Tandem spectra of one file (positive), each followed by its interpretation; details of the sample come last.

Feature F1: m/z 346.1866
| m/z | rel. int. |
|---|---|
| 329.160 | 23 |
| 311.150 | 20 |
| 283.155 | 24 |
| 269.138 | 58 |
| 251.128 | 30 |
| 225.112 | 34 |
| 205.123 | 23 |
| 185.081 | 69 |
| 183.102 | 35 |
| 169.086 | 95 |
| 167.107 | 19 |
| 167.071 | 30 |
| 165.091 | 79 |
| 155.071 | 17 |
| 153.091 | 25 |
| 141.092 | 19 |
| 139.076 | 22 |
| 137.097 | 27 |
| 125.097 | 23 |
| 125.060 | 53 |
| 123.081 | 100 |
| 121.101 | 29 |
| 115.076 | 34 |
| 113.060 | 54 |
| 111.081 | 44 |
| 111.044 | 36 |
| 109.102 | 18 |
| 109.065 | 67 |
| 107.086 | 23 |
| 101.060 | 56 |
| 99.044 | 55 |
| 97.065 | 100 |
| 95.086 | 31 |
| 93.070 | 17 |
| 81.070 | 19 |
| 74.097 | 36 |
The ion is C16H28NO7+. tR 181 s.
Assigned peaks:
  329.160 = C16H25O7+ (loss of NH3)
  311.150 = C16H23O6+ (loss of H2O + NH3)
  283.155 = C15H23O5+ (loss of CH5NO2)
  269.138 = C14H21O5+ (loss of C2H7NO2)
  251.128 = C14H19O4+ (loss of C2H9NO3)
  225.112 = C12H17O4+
  205.123 = C13H17O2+
  185.081 = C9H13O4+
  183.102 = C10H15O3+
  169.086 = C9H13O3+
  167.107 = C10H15O2+
  167.071 = C9H11O3+
  165.091 = C10H13O2+
  155.071 = C8H11O3+
  153.091 = C9H13O2+
  141.092 = C8H13O2+
  139.076 = C8H11O2+
  137.097 = C9H13O+
  125.097 = C8H13O+
  125.060 = C7H9O2+
  115.076 = C6H11O2+
  113.060 = C6H9O2+
  111.081 = C7H11O+
  111.044 = C6H7O2+
  109.102 = C8H13+
  109.065 = C7H9O+
  107.086 = C8H11+
  101.060 = C5H9O2+
  99.044 = C5H7O2+
  97.065 = C6H9O+
  95.086 = C7H11+
  93.070 = C7H9+
  81.070 = C6H9+

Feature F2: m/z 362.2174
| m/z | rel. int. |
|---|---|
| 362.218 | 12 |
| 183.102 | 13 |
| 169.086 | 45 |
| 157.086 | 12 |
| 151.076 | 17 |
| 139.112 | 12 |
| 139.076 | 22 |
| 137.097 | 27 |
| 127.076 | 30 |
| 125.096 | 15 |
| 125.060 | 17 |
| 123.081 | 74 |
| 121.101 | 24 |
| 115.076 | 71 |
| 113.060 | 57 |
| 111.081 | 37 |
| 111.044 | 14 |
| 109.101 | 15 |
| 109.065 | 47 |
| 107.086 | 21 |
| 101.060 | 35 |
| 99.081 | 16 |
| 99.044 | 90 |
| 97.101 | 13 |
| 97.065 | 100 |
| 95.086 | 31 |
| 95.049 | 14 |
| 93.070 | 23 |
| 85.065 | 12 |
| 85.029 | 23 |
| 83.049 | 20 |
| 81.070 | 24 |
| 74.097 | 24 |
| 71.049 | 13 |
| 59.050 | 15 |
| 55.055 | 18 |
The ion is C17H32NO7+. tR 182 s.
Assigned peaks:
  362.218 = C17H32NO7+ precursor
  183.102 = C10H15O3+
  169.086 = C9H13O3+
  157.086 = C8H13O3+
  151.076 = C9H11O2+
  139.112 = C9H15O+
  139.076 = C8H11O2+
  137.097 = C9H13O+
  127.076 = C7H11O2+
  125.096 = C8H13O+
  125.060 = C7H9O2+
  115.076 = C6H11O2+
  113.060 = C6H9O2+
  111.081 = C7H11O+
  111.044 = C6H7O2+
  109.101 = C8H13+
  109.065 = C7H9O+
  107.086 = C8H11+
  101.060 = C5H9O2+
  99.081 = C6H11O+
  99.044 = C5H7O2+
  97.101 = C7H13+
  97.065 = C6H9O+
  95.086 = C7H11+
  95.049 = C6H7O+
  93.070 = C7H9+
  85.065 = C5H9O+
  85.029 = C4H5O2+
  83.049 = C5H7O+
  81.070 = C6H9+
  71.049 = C4H7O+
  59.050 = C3H7O+
  55.055 = C4H7+

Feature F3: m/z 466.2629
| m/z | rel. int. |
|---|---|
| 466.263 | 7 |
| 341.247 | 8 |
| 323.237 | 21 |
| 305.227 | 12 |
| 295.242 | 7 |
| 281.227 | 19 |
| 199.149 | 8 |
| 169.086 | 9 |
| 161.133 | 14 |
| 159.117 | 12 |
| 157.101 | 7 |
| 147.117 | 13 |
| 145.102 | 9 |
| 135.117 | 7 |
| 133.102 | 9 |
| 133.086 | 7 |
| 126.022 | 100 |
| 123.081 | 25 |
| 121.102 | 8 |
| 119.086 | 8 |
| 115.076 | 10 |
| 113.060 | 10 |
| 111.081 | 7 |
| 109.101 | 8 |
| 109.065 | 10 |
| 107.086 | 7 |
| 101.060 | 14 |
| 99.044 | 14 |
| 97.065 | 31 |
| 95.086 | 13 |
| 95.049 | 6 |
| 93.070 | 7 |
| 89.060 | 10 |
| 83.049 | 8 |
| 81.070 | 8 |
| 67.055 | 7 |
The ion is C25H40NO5S+. Likely class: Steroids and steroid derivatives. tR 184 s.
Assigned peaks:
  466.263 = C25H40NO5S+ precursor
  341.247 = C23H33O2+
  323.237 = C23H31O+
  305.227 = C23H29+
  295.242 = C22H31+
  281.227 = C21H29+
  199.149 = C15H19+
  169.086 = C9H13O3+
  161.133 = C12H17+
  159.117 = C12H15+
  157.101 = C12H13+
  147.117 = C11H15+
  145.102 = C11H13+
  135.117 = C10H15+
  133.102 = C10H13+
  126.022 = C2H8NO3S+
  119.086 = C9H11+
  115.076 = C6H11O2+
  113.060 = C6H9O2+
  111.081 = C7H11O+
  109.101 = C8H13+
  109.065 = C7H9O+
  107.086 = C8H11+
  101.060 = C5H9O2+
  99.044 = C5H7O2+
  97.065 = C6H9O+
  95.086 = C7H11+
  95.049 = C6H7O+
  93.070 = C7H9+
  83.049 = C5H7O+
  81.070 = C6H9+
  67.055 = C5H7+

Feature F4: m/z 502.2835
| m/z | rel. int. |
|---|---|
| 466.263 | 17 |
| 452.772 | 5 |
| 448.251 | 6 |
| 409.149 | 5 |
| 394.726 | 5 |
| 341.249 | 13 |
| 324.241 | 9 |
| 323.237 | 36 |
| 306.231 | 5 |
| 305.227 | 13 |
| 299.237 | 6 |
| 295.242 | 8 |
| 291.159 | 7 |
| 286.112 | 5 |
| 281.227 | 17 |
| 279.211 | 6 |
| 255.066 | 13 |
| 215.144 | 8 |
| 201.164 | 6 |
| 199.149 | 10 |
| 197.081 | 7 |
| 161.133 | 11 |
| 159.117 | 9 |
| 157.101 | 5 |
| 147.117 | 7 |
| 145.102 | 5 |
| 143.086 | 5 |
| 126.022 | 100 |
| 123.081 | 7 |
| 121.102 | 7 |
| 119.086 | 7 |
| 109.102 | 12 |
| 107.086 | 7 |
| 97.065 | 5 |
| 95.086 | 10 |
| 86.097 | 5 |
Likely formula C25H43NO7S ([M+H]+, ion C25H44NO7S+). Likely class: Steroids and steroid derivatives. tR 185 s.
Assigned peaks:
  466.263 = C25H40NO5S+ (loss of 2 H2O)
  448.251 = C25H38NO4S+ (loss of 3 H2O)
  341.249 = C23H33O2+
  323.237 = C23H31O+
  305.227 = C23H29+
  299.237 = C21H31O+
  295.242 = C22H31+
  291.159 = C17H23O4+
  255.066 = C15H11O4+
  215.144 = C15H19O+
  201.164 = C15H21+
  199.149 = C15H19+
  197.081 = C10H13O4+
  161.133 = C12H17+
  159.117 = C12H15+
  157.101 = C12H13+
  147.117 = C11H15+
  145.102 = C11H13+
  143.086 = C11H11+
  126.022 = C2H8NO3S+
  119.086 = C9H11+
  109.102 = C8H13+
  107.086 = C8H11+
  97.065 = C6H9O+
  95.086 = C7H11+
  86.097 = C5H12N+
Possible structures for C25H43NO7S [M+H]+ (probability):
  CC(CC(=O)NCCS(=O)(=O)O)C1CCC2C3C(O)C(O)C4CC(O)CCC4(C)C3CCC12C (in silico) (15%)
  other (85%)

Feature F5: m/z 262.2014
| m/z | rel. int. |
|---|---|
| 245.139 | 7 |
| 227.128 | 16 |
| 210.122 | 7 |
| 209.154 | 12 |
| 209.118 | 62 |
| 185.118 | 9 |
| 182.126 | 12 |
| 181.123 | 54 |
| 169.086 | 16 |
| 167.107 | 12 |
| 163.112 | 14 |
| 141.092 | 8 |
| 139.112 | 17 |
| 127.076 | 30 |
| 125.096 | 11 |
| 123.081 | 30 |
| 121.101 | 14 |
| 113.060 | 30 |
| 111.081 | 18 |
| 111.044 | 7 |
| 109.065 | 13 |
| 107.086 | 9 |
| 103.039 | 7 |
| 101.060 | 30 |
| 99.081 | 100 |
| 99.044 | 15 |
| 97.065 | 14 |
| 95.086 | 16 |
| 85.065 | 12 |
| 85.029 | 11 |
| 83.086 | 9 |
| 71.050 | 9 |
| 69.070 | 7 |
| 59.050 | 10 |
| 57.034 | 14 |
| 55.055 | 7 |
Likely formula C13H24O4 ([M+NH4]+, ion C13H28NO4+). tR 185 s.
Assigned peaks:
  209.154 = C13H21O2+ (loss of 2 H2O + NH3)
  185.118 = C10H17O3+ (loss of C3H11NO)
  181.123 = C11H17O2+ (loss of C2H11NO2)
  167.107 = C10H15O2+ (loss of C3H13NO2)
  163.112 = C11H15O+ (loss of C2H13NO3)
  141.092 = C8H13O2+
  139.112 = C9H15O+
  127.076 = C7H11O2+
  125.096 = C8H13O+
  113.060 = C6H9O2+
  111.081 = C7H11O+
  111.044 = C6H7O2+
  109.065 = C7H9O+
  107.086 = C8H11+
  103.039 = C4H7O3+
  101.060 = C5H9O2+
  99.081 = C6H11O+
  99.044 = C5H7O2+
  97.065 = C6H9O+
  95.086 = C7H11+
  85.065 = C5H9O+
  85.029 = C4H5O2+
  83.086 = C6H11+
  71.050 = C4H7O+
  69.070 = C5H9+
  59.050 = C3H7O+
  57.034 = C3H5O+
  55.055 = C4H7+

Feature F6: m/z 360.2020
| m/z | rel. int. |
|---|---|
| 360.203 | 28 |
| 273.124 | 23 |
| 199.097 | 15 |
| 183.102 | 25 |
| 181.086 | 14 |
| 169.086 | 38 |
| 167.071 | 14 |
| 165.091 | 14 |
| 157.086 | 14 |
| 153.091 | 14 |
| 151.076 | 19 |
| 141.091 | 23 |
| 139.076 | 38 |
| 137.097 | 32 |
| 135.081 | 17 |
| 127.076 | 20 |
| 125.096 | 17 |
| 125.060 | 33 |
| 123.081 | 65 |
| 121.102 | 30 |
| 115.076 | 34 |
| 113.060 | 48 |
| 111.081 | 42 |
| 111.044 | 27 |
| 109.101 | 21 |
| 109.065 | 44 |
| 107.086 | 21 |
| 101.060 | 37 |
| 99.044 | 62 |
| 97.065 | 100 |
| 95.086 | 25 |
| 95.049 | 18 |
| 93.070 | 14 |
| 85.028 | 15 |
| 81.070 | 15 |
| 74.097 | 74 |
The ion is C17H30NO7+. tR 186 s.
Assigned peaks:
  360.203 = C17H30NO7+ precursor
  199.097 = C10H15O4+
  183.102 = C10H15O3+
  181.086 = C10H13O3+
  169.086 = C9H13O3+
  167.071 = C9H11O3+
  165.091 = C10H13O2+
  157.086 = C8H13O3+
  153.091 = C9H13O2+
  151.076 = C9H11O2+
  141.091 = C8H13O2+
  139.076 = C8H11O2+
  137.097 = C9H13O+
  135.081 = C9H11O+
  127.076 = C7H11O2+
  125.096 = C8H13O+
  125.060 = C7H9O2+
  115.076 = C6H11O2+
  113.060 = C6H9O2+
  111.081 = C7H11O+
  111.044 = C6H7O2+
  109.101 = C8H13+
  109.065 = C7H9O+
  107.086 = C8H11+
  101.060 = C5H9O2+
  99.044 = C5H7O2+
  97.065 = C6H9O+
  95.086 = C7H11+
  95.049 = C6H7O+
  93.070 = C7H9+
  85.028 = C4H5O2+
  81.070 = C6H9+

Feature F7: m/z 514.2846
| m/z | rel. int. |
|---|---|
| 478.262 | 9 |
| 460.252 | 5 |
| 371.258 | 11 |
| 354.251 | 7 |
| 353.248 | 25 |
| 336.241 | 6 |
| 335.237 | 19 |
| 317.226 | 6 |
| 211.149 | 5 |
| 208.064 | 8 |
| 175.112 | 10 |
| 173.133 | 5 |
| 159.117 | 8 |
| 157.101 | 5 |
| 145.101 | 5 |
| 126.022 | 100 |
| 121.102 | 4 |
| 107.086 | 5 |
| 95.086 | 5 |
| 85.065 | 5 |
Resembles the [M+H]+ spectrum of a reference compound (CC(CCC(=O)NCCS(=O)(=O)O)C1CCC2C3C=CC4CC(=O)CCC4(C)C3CC(O)C12C, m/z 496.2727); the precursor differs by +H2O. 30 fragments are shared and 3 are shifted. Ion formula C26H44NO7S+. Reads as water added: a hydrated form, or a less dehydrated ion of the same compound. The scaffold is a hypothesis. tR 190 s.
Assigned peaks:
  478.262 = C26H40NO5S+ (loss of 2 H2O)
  460.252 = C26H38NO4S+ (loss of 3 H2O)
  371.258 = C24H35O3+
  353.248 = C24H33O2+
  335.237 = C24H31O+
  317.226 = C24H29+
  211.149 = C16H19+
  208.064 = C7H14NO4S+
  175.112 = C12H15O+
  173.133 = C13H17+
  159.117 = C12H15+
  157.101 = C12H13+
  145.101 = C11H13+
  126.022 = C2H8NO3S+
  107.086 = C8H11+
  95.086 = C7H11+
  85.065 = C5H9O+

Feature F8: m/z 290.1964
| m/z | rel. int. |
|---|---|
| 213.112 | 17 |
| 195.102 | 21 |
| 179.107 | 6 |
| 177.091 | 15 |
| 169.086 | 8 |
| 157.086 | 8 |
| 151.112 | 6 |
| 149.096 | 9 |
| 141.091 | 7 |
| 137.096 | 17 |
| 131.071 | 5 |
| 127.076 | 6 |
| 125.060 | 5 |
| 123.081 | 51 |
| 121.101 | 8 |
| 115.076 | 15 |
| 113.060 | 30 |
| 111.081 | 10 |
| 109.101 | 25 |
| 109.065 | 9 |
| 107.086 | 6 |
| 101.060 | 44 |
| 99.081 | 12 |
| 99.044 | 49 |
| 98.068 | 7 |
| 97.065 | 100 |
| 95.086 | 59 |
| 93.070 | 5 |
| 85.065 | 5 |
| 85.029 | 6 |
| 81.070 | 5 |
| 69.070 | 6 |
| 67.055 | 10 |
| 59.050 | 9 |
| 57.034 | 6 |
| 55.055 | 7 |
The ion is C14H28NO5+. tR 191 s.
Assigned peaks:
  213.112 = C11H17O4+ (loss of C3H11NO)
  195.102 = C11H15O3+ (loss of C3H13NO2)
  179.107 = C11H15O2+
  177.091 = C11H13O2+
  157.086 = C8H13O3+
  151.112 = C10H15O+
  149.096 = C10H13O+
  141.091 = C8H13O2+
  137.096 = C9H13O+
  131.071 = C6H11O3+
  127.076 = C7H11O2+
  125.060 = C7H9O2+
  115.076 = C6H11O2+
  113.060 = C6H9O2+
  111.081 = C7H11O+
  109.101 = C8H13+
  109.065 = C7H9O+
  107.086 = C8H11+
  101.060 = C5H9O2+
  99.081 = C6H11O+
  99.044 = C5H7O2+
  97.065 = C6H9O+
  95.086 = C7H11+
  93.070 = C7H9+
  85.065 = C5H9O+
  85.029 = C4H5O2+
  81.070 = C6H9+
  69.070 = C5H9+
  67.055 = C5H7+
  59.050 = C3H7O+
  57.034 = C3H5O+
  55.055 = C4H7+

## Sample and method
Organism or sample type: Mus musculus
Instrument: Q Exactive
Study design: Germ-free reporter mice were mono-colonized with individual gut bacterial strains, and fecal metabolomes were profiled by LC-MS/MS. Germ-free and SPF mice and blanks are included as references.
Sample: material: feces; treatment: mono-colonized with Bacteroides fragilis
Study: Mono-Colonized GF Reporter Mice
MassIVE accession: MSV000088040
